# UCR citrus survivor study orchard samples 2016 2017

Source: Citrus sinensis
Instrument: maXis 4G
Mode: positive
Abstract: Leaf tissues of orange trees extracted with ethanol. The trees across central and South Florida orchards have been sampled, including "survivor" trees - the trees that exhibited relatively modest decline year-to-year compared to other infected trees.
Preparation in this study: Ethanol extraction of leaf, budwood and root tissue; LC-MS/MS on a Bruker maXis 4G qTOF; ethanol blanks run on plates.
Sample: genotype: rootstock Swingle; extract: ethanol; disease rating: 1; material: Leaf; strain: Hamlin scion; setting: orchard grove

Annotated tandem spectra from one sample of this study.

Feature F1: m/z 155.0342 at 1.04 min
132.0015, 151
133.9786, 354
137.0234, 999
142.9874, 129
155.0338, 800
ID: Likely formula C7H6O4 ([M+H]+, ion C7H7O4+). Confidence 0.96.
Peaks:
137.0234 C7H5O3+ (H2O lost)
155.0338 C7H7O4+ (precursor)
Candidates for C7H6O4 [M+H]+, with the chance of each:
2,4-Dihydroxybenzoic acid, O=C(O)c1ccc(O)cc1O, p=16%
2,3-Dihydroxybenzoic acid, O=C(O)c1cccc(O)c1O, p=9%
2,5-dihydroxybenzoic acid, O=C(O)c1cc(O)ccc1O, p=9%
2,6-Dihydroxybenzoic acid, O=C(O)c1c(O)cccc1O, p=9%
none of these, p=57%

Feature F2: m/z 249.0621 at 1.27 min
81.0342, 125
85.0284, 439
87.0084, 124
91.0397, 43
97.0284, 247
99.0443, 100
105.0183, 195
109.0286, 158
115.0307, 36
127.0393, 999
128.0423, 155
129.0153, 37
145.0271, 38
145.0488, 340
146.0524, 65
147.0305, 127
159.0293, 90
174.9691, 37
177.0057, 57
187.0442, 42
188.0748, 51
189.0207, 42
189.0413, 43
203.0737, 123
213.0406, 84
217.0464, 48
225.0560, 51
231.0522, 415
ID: The ion is C9H13O8+. Possibly formed in the source. Confidence 0.97.
Peaks:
81.0342 C5H5O+ (C4H8O7 lost)
85.0284 C4H5O2+ (C5H8O6 lost)
87.0084 C3H3O3+ (C6H10O5 lost)
91.0397 C3H7O3+ (C6H6O5 lost)
97.0284 C5H5O2+ (C4H8O6 lost)
99.0443 C5H7O2+ (C4H6O6 lost)
105.0183 C3H5O4+ (C6H8O4 lost)
109.0286 C6H5O2+ (C3H8O6 lost)
127.0393 C6H7O3+ (C3H6O5 lost)
145.0488 C6H9O4+ (C3H4O4 lost)
159.0293 C6H7O5+ (C3H6O3 lost)
213.0406 C9H9O6+ (2 H2O lost)

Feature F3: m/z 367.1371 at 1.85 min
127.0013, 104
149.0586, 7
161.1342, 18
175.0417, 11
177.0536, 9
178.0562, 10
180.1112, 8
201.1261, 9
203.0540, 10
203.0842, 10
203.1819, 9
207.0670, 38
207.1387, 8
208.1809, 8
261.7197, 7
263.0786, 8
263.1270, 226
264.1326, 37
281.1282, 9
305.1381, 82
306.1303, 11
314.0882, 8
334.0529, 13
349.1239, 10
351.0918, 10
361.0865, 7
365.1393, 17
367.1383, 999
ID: Likely formula C16H24O8 ([M+Na]+, ion C16H24NaO8+). Likely class: Carboxylic acids and derivatives. Confidence 0.94.
Peaks:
177.0536 C10H9O3+ (C6H15NaO5 lost)
305.1381 C15H22NaO5+ (CH2O3 lost)
349.1239 C16H22NaO7+ (H2O lost)
367.1383 C16H24NaO8+ (precursor)

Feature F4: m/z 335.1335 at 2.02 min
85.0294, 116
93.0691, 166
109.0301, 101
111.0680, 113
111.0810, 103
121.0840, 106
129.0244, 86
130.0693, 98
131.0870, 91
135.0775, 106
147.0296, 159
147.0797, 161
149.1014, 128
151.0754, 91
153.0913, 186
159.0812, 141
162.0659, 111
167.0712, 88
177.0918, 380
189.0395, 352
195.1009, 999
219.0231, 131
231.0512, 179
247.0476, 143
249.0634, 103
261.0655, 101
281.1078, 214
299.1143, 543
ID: The ion is C14H23O9+. This ion alone may not settle the call. Confidence 0.93.
Peaks:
85.0294 C4H5O2+
93.0691 C7H9+
111.0810 C7H11O+
147.0296 C5H7O5+ (C9H16O4 lost)
147.0797 C10H11O+ (C4H12O8 lost)
151.0754 C9H11O2+ (C5H12O7 lost)
153.0913 C9H13O2+ (C5H10O7 lost)
159.0812 C11H11O+ (C3H12O8 lost)
167.0712 C9H11O3+ (C5H12O6 lost)
177.0918 C11H13O2+ (C3H10O7 lost)
189.0395 C7H9O6+ (C7H14O3 lost)
195.1009 C11H15O3+ (C3H8O6 lost)
231.0512 C9H11O7+ (C5H12O2 lost)
299.1143 C14H19O7+ (2 H2O lost)

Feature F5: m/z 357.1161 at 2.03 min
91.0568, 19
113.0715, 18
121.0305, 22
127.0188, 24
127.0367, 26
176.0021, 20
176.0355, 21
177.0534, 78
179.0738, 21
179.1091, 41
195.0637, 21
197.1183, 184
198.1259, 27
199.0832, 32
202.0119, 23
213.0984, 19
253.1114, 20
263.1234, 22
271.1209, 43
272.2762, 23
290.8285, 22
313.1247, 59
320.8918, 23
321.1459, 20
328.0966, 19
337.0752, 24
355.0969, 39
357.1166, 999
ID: Likely formula C14H22O9 ([M+Na]+, ion C14H22NaO9+). This ion alone may not settle the call. Confidence 0.92.
Peaks:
127.0367 C4H8NaO3+
195.0637 C8H12NaO4+ (C6H10O5 lost)
197.1183 C11H17O3+ (C3H5NaO6 lost)
213.0984 C7H17O7+ (C7H5NaO2 lost)
313.1247 C13H22NaO7+ (CO2 lost)
357.1166 C14H22NaO9+ (precursor)

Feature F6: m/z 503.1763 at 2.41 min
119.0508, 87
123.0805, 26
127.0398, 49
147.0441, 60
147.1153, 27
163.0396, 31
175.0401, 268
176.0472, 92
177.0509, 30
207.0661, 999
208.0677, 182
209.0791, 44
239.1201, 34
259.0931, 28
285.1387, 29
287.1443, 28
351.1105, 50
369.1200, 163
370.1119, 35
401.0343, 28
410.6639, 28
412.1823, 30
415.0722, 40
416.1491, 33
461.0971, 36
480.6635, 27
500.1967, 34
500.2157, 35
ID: Likely formula C22H30O13 ([M+H]+, ion C22H31O13+). Confidence 0.92.
Peaks:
127.0398 C6H7O3+
147.0441 C9H7O2+
175.0401 C10H7O3+
207.0661 C11H11O4+
209.0791 C11H13O4+
351.1105 C10H23O13+ (C12H8 lost)
369.1200 C17H21O9+ (C5H10O4 lost)

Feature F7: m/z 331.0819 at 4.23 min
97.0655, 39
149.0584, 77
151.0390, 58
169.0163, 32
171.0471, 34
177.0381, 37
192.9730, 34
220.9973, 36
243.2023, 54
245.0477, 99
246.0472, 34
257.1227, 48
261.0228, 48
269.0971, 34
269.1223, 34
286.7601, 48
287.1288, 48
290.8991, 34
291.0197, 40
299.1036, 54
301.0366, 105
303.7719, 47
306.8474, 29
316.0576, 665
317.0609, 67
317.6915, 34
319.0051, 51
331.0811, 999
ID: The ion is C17H15O7+. Likely class: Flavonoids. Confidence 0.94.
Peaks:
97.0655 C6H9O+
149.0584 C9H9O2+ (C8H6O5 lost)
151.0390 C8H7O3+ (C9H8O4 lost)
177.0381 C6H9O6+ (C11H6O lost)
331.0811 C17H15O7+ (precursor)

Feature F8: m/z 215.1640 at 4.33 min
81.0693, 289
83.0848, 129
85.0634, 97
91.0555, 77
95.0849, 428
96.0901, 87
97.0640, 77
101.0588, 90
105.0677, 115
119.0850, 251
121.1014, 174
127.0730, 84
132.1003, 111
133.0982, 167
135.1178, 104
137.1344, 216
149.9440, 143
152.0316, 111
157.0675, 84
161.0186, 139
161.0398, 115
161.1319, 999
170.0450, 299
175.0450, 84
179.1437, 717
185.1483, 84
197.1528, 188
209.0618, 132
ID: The ion is C12H23O3+. Confidence 0.99.
Peaks:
81.0693 C6H9+ (C6H14O3 lost)
83.0848 C6H11+ (C6H12O3 lost)
85.0634 C5H9O+ (C7H14O2 lost)
91.0555 C7H7+ (C5H16O3 lost)
95.0849 C7H11+ (C5H12O3 lost)
97.0640 C6H9O+ (C6H14O2 lost)
101.0588 C5H9O2+ (C7H14O lost)
119.0850 C9H11+ (C3H12O3 lost)
121.1014 C9H13+ (C3H10O3 lost)
135.1178 C10H15+ (C2H8O3 lost)
161.1319 C12H17+ (3 H2O lost)
179.1437 C12H19O+ (2 H2O lost)
197.1528 C12H21O2+ (H2O lost)

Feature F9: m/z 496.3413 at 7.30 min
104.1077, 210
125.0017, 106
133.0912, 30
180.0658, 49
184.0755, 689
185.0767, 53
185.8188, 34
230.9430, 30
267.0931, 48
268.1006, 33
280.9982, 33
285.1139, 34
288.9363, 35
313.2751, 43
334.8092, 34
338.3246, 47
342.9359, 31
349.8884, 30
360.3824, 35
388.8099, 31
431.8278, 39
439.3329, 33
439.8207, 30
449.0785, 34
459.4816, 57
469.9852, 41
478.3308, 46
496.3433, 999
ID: The ion is C24H51NO7P+. Likely class: Glycerophospholipids. Confidence 0.99.
Peaks:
104.1077 C5H14NO+
180.0658 C9H10NO3+
184.0755 C12H10NO+
313.2751 C19H37O3+ (C5H14NO4P lost)
478.3308 C24H49NO6P+ (H2O lost)
496.3433 C24H51NO7P+ (precursor)

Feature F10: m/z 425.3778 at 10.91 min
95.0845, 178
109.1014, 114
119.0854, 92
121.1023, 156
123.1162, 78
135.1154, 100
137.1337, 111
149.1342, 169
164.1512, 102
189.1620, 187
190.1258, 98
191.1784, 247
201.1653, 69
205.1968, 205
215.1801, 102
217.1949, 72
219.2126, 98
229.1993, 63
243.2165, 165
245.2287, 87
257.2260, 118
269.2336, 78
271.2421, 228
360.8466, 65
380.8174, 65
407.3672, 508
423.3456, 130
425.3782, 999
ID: The ion is C30H49O+. Confidence 0.99.
Peaks:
95.0845 C7H11+
109.1014 C8H13+
119.0854 C9H11+
121.1023 C9H13+
123.1162 C9H15+
135.1154 C10H15+
137.1337 C10H17+
189.1620 C14H21+
191.1784 C14H23+
201.1653 C15H21+
215.1801 C16H23+
217.1949 C16H25+
257.2260 C19H29+ (C11H20O lost)
271.2421 C20H31+ (C10H18O lost)
407.3672 C30H47+ (H2O lost)
425.3782 C30H49O+ (precursor)

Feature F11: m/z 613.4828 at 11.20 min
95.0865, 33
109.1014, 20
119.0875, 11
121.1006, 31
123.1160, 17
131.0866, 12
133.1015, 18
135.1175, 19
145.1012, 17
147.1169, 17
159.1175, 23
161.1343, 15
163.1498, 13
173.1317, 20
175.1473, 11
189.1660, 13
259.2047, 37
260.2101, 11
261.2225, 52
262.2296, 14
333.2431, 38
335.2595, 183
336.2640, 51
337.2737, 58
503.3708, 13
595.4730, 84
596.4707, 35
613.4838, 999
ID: The ion is C39H65O5+. Likely class: Glycerolipids. Confidence 1.00.
Peaks:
95.0865 C7H11+
109.1014 C8H13+
121.1006 C9H13+
123.1160 C9H15+
131.0866 C10H11+
133.1015 C10H13+
135.1175 C10H15+
145.1012 C11H13+
147.1169 C11H15+
159.1175 C12H15+
173.1317 C13H17+
175.1473 C13H19+
259.2047 C18H27O+
261.2225 C18H29O+
333.2431 C21H33O3+
335.2595 C21H35O3+
337.2737 C21H37O3+
503.3708 C31H51O5+ (C8H14 lost)
595.4730 C39H63O4+ (H2O lost)
613.4838 C39H65O5+ (precursor)

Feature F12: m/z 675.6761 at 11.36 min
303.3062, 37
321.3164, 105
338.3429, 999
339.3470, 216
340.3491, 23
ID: The ion is C44H87N2O2+. Likely class: Fatty Acyls. Confidence 0.99.
Peaks:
321.3164 C22H41O+
338.3429 C22H44NO+

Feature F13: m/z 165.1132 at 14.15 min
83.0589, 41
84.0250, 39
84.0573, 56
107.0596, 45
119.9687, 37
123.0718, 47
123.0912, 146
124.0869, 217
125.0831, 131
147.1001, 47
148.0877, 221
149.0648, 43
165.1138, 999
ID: Tentative composition C8H13N4+. Confidence 0.76.
Peaks:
83.0589 C4H7N2+ (C4H6N2 lost)
107.0596 C6H7N2+ (C2H6N2 lost)
123.0912 C7H11N2+ (CH2N2 lost)
124.0869 C6H10N3+ (C2H3N lost)
125.0831 C5H9N4+ (C3H4 lost)
148.0877 C8H10N3+ (NH3 lost)
165.1138 C8H13N4+ (precursor)

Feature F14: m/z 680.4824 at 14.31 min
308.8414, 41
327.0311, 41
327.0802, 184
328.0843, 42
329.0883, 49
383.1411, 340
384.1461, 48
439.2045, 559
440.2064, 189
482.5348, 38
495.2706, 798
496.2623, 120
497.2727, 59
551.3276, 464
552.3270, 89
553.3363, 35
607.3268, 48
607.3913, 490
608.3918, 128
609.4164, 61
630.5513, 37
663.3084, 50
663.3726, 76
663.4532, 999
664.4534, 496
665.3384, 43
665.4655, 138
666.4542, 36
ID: The ion is C42H67NO4P+. Likely class: Organic phosphoric acids and derivatives. Confidence 0.94.
Peaks:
383.1411 C22H24O4P+
439.2045 C26H32O4P+
496.2623 C29H39NO4P+ (C13H28 lost)
551.3276 C34H48O4P+ (C8H19N lost)
552.3270 C33H47NO4P+ (C9H20 lost)
607.3913 C38H56O4P+ (C4H11N lost)
663.4532 C42H64O4P+ (NH3 lost)
664.4534 C41H63NO4P+ (CH4 lost)
